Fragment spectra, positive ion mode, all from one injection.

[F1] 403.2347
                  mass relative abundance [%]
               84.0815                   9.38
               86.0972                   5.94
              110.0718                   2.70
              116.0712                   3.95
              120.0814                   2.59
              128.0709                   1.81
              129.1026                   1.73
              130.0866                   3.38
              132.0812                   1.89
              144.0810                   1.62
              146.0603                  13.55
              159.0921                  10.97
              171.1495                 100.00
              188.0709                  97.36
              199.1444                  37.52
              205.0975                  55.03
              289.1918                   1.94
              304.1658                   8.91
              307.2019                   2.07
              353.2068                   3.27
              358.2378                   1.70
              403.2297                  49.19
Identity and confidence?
Likely formula C21H30N4O4 ([M+H]+, ion C21H31N4O4+). Confidence 0.96. Retention 4.1 min.
Peaks:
m/z 84.0815 C5H10N+
m/z 86.0972 C5H12N+
m/z 146.0603 C9H8NO+
m/z 159.0921 C10H11N2+
m/z 171.1495 C9H19N2O+
m/z 188.0709 C11H10NO2+
m/z 199.1444 C10H19N2O2+
m/z 205.0975 C11H13N2O2+
m/z 304.1658 C16H22N3O3+
Ranked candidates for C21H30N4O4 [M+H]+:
CC(C)C(N)C(=O)NC(C(=O)NC(Cc1c[nH]c2ccccc12)C(=O)O)C(C)C: 30%
something else: 70%

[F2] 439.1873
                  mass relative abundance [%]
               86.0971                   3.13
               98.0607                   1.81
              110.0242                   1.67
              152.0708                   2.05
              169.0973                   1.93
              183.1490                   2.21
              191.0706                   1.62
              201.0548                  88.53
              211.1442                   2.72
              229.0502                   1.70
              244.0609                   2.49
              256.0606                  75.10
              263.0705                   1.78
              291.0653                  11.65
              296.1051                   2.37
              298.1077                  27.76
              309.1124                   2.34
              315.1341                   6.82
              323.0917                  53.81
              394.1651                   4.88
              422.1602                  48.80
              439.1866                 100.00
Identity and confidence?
The ion is C24H27N2O6+. Confidence 0.97. Retention 4.1 min.
Peaks:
m/z 201.0548 C12H9O3+
m/z 256.0606 C14H10NO4+
m/z 291.0653 C18H11O4+
m/z 298.1077 C17H16NO4+
m/z 315.1341 C17H19N2O4+
m/z 323.0917 C19H15O5+
m/z 394.1651 C23H24NO5+
m/z 422.1602 C24H24NO6+
m/z 439.1866 C24H27N2O6+ (precursor)

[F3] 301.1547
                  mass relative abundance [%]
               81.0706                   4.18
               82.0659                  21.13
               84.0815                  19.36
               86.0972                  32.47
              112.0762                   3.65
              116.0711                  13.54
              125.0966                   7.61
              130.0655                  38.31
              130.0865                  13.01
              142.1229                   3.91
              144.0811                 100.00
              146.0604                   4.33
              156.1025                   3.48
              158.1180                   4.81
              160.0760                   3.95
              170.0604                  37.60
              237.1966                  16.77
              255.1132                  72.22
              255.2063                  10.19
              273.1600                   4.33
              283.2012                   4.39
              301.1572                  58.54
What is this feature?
The ion is C17H21N2O3+. Confidence 0.99. Retention 4.2 min.
Peaks:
m/z 81.0706 C6H9+
m/z 82.0659 C5H8N+
m/z 84.0815 C5H10N+
m/z 86.0972 C5H12N+
m/z 116.0711 C5H10NO2+
m/z 125.0966 C8H13O+
m/z 130.0655 C9H8N+
m/z 130.0865 C6H12NO2+
m/z 144.0811 C10H10N+
m/z 146.0604 C9H8NO+
m/z 158.1180 C8H16NO2+
m/z 170.0604 C11H8NO+
m/z 255.1132 C15H15N2O2+
m/z 273.1600 C16H21N2O2+
m/z 301.1572 C17H21N2O3+ (precursor)

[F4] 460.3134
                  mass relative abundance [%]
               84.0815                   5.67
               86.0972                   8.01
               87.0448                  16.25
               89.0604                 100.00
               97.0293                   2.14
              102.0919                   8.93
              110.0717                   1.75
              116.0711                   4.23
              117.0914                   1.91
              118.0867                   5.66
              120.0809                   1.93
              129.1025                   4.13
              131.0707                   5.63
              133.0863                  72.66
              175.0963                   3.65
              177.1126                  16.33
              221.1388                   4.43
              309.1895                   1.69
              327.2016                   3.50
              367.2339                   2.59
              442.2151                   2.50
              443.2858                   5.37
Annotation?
Likely formula C20H42O10 ([M+NH4]+, ion C20H46NO10+). Likely class: Organooxygen compounds. Confidence 0.95. Retention 4.2 min.
Peaks:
m/z 87.0448 C4H7O2+
m/z 89.0604 C4H9O2+
m/z 131.0707 C6H11O3+
m/z 133.0863 C6H13O3+
m/z 177.1126 C8H17O4+
m/z 221.1388 C10H21O5+
m/z 443.2858 C20H43O10+
Ranked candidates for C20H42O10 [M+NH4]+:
OCCOCCOCCOCCOCCCCOCCOCCOCCOCCO: 48%
PEG-10EO, CCOCCOCCOCCOCCOCCOCCOCCOCCOCCO: 8%
something else: 44%

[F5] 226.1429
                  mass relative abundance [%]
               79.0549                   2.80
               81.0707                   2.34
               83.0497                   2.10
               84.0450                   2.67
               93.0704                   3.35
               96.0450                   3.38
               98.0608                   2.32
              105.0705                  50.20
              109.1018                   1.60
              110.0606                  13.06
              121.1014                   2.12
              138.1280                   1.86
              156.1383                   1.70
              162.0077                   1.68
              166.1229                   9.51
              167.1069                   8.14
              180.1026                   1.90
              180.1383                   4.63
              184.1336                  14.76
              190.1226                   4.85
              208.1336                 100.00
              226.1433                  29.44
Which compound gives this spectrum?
Likely formula C12H19NO3 ([M+H]+, ion C12H20NO3+). Confidence 0.82. Retention 4.3 min.
Peaks:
m/z 105.0705 C8H9+
m/z 110.0606 C6H8NO+
m/z 166.1229 C10H16NO+
m/z 167.1069 C10H15O2+
m/z 180.1383 C11H18NO+
m/z 184.1336 C10H18NO2+
m/z 190.1226 C12H16NO+
m/z 208.1336 C12H18NO2+
m/z 226.1433 C12H20NO3+ (precursor)

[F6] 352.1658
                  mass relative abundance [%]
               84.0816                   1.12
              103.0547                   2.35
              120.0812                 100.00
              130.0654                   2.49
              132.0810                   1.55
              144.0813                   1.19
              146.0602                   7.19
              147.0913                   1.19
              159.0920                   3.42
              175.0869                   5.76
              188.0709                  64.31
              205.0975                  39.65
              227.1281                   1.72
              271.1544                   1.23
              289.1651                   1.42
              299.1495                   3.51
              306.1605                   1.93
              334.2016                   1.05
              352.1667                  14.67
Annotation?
[M+H]+, C20H21N3O3, NC(Cc1ccccc1)C(=O)NC(Cc1c[nH]c2ccccc12)C(=O)O, H-phe-trp-oh [level 2] Isomers are not excluded. Retention 4.3 min.
Peaks:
m/z 103.0547 C8H7+
m/z 120.0812 C8H10N+ phenylalanine immonium
m/z 130.0654 C9H8N+ indolylmethyl (quinolinium)
m/z 146.0602 C9H8NO+
m/z 159.0920 C10H11N2+ tryptophan immonium
m/z 175.0869 C10H11N2O+
m/z 188.0709 C11H10NO2+ (*C(Cc1c[nH]c2ccccc12)C(=O)O)
m/z 205.0975 C11H13N2O2+ (*NC(Cc1c[nH]c2ccccc12)C(=O)O)
m/z 306.1605 C19H20N3O+
m/z 352.1667 C20H22N3O3+ (precursor)

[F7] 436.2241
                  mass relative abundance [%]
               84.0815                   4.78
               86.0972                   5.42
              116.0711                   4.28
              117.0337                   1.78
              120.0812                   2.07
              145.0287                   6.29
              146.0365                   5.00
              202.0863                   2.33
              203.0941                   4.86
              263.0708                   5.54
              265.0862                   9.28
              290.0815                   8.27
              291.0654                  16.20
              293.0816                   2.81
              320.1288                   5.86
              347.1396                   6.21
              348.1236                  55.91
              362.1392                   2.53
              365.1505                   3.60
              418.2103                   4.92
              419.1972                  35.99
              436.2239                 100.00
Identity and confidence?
Likely formula C25H29N3O4 ([M+H]+, ion C25H30N3O4+). Confidence 0.95. Retention 4.3 min.
Peaks:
m/z 84.0815 C5H10N+
m/z 86.0972 C5H12N+
m/z 116.0711 C5H10NO2+
m/z 145.0287 C9H5O2+
m/z 202.0863 C12H12NO2+
m/z 263.0708 C17H11O3+
m/z 265.0862 C17H13O3+
m/z 290.0815 C18H12NO3+
m/z 291.0654 C18H11O4+
m/z 293.0816 C18H13O4+
m/z 320.1288 C20H18NO3+
m/z 347.1396 C21H19N2O3+
m/z 348.1236 C21H18NO4+
m/z 362.1392 C22H20NO4+
m/z 365.1505 C21H21N2O4+
m/z 419.1972 C25H27N2O4+
m/z 436.2239 C25H30N3O4+ (precursor)
Ranked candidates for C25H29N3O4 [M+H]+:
Cadabicine, O=C1C=Cc2ccc(O)c(c2)Oc2ccc(cc2)C=CC(=O)NCCCNCCCCN1: 28%
O=C1C=Cc2ccc(cc2)Oc2cc(ccc2O)C=CC(=O)NCCCNCCCCN1 (in silico): 8%
something else: 64%

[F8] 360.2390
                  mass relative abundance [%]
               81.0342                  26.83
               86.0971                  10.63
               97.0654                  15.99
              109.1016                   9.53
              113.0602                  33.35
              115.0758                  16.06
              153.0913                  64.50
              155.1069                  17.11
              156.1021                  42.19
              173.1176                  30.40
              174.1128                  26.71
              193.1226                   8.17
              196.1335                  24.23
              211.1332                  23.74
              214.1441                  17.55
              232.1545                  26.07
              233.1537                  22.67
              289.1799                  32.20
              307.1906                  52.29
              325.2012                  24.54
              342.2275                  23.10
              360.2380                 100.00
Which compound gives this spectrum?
Best ion formula, uncertain: C18H34NO6+. Confidence 0.53. Retention 4.3 min.
Peaks:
m/z 81.0342 C5H5O+
m/z 86.0971 C5H12N+
m/z 97.0654 C6H9O+
m/z 109.1016 C8H13+
m/z 113.0602 C6H9O2+
m/z 115.0758 C6H11O2+
m/z 153.0913 C9H13O2+
m/z 155.1069 C9H15O2+
m/z 156.1021 C8H14NO2+
m/z 173.1176 C9H17O3+
m/z 174.1128 C8H16NO3+
m/z 193.1226 C12H17O2+
m/z 196.1335 C11H18NO2+
m/z 211.1332 C12H19O3+
m/z 214.1441 C11H20NO3+
m/z 232.1545 C11H22NO4+
m/z 233.1537 C15H21O2+
m/z 289.1799 C18H25O3+
m/z 307.1906 C18H27O4+
m/z 325.2012 C18H29O5+
m/z 342.2275 C18H32NO5+
m/z 360.2380 C18H34NO6+ (precursor)

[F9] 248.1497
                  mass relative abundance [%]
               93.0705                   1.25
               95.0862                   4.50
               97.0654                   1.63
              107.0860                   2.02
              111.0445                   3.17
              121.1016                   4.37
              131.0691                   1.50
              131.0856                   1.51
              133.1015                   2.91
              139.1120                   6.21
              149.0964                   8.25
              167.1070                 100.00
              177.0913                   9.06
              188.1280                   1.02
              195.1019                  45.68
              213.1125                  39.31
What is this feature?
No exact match. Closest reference: 4-Oxododecanedioic acid, O=C(O)CCCCCCCC(=O)CCC(=O)O ([M+NH4]+ 262.1649), shifted by -14.0157 (-CH2). That gives C11H18O5 ([M+NH4]+). The scaffold is a hypothesis. Retention 4.3 min.
Peaks:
m/z 93.0705 C7H9+
m/z 95.0862 C7H11+
m/z 97.0654 C6H9O+
m/z 107.0860 C8H11+
m/z 111.0445 C6H7O2+
m/z 121.1016 C9H13+
m/z 131.0856 C10H11+
m/z 133.1015 C10H13+
m/z 139.1120 C9H15O+
m/z 149.0964 C10H13O+
m/z 167.1070 C10H15O2+
m/z 177.0913 C11H13O2+
m/z 195.1019 C11H15O3+
m/z 213.1125 C11H17O4+

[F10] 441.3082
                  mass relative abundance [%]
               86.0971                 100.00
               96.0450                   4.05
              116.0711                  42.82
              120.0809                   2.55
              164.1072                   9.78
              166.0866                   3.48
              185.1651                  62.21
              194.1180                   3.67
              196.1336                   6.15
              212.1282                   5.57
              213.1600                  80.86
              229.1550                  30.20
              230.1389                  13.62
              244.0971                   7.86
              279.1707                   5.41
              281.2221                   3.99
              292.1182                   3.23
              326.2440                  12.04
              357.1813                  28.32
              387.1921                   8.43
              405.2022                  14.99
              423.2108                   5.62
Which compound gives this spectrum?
Likely formula C22H40N4O5 ([M+H]+, ion C22H41N4O5+). Confidence 0.94. Retention 4.4 min.
Peaks:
m/z 86.0971 C5H12N+
m/z 96.0450 C5H6NO+
m/z 116.0711 C5H10NO2+
m/z 164.1072 C10H14NO+
m/z 185.1651 C10H21N2O+
m/z 196.1336 C11H18NO2+
m/z 212.1282 C11H18NO3+
m/z 213.1600 C11H21N2O2+
m/z 229.1550 C11H21N2O3+
m/z 230.1389 C11H20NO4+
m/z 279.1707 C15H23N2O3+
m/z 326.2440 C17H32N3O3+

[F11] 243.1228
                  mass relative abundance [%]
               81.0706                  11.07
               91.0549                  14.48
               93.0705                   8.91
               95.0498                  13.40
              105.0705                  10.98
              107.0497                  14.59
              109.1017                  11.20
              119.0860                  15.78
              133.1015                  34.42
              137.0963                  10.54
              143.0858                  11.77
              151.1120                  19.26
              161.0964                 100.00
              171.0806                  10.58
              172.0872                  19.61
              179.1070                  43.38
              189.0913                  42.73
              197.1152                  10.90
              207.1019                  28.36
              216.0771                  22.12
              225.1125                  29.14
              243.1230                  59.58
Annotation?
The ion is C12H19O5+. Confidence 1.00. Retention 4.4 min.
Peaks:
m/z 81.0706 C6H9+
m/z 91.0549 C7H7+
m/z 93.0705 C7H9+
m/z 95.0498 C6H7O+
m/z 105.0705 C8H9+
m/z 107.0497 C7H7O+
m/z 109.1017 C8H13+
m/z 119.0860 C9H11+
m/z 133.1015 C10H13+
m/z 137.0963 C9H13O+
m/z 143.0858 C11H11+
m/z 151.1120 C10H15O+
m/z 161.0964 C11H13O+
m/z 171.0806 C12H11O+
m/z 179.1070 C11H15O2+
m/z 189.0913 C12H13O2+
m/z 207.1019 C12H15O3+
m/z 225.1125 C12H17O4+
m/z 243.1230 C12H19O5+ (precursor)

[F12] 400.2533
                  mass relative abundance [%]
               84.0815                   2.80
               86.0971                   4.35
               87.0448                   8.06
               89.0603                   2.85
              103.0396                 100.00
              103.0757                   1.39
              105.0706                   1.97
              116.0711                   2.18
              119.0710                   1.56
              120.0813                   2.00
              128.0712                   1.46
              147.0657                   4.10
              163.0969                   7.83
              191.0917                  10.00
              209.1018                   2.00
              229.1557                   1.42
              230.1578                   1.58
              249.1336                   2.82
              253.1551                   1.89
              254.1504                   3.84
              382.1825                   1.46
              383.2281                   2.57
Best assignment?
Likely formula C17H34O9 ([M+NH4]+, ion C17H38NO9+). Confidence 0.96. Retention 4.4 min.
Peaks:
m/z 87.0448 C4H7O2+
m/z 103.0396 C4H7O3+
m/z 147.0657 C6H11O4+
m/z 163.0969 C7H15O4+
m/z 191.0917 C8H15O5+

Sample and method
Source: Mus musculus
MS platform: Q Exactive
Preparation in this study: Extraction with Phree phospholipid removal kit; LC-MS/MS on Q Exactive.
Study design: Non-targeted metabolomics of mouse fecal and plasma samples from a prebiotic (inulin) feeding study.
Treatment: inulin prebiotic
Extract: Phree phospholipid removal kit
Material: feces
Study: Plasma and Fecal Samples
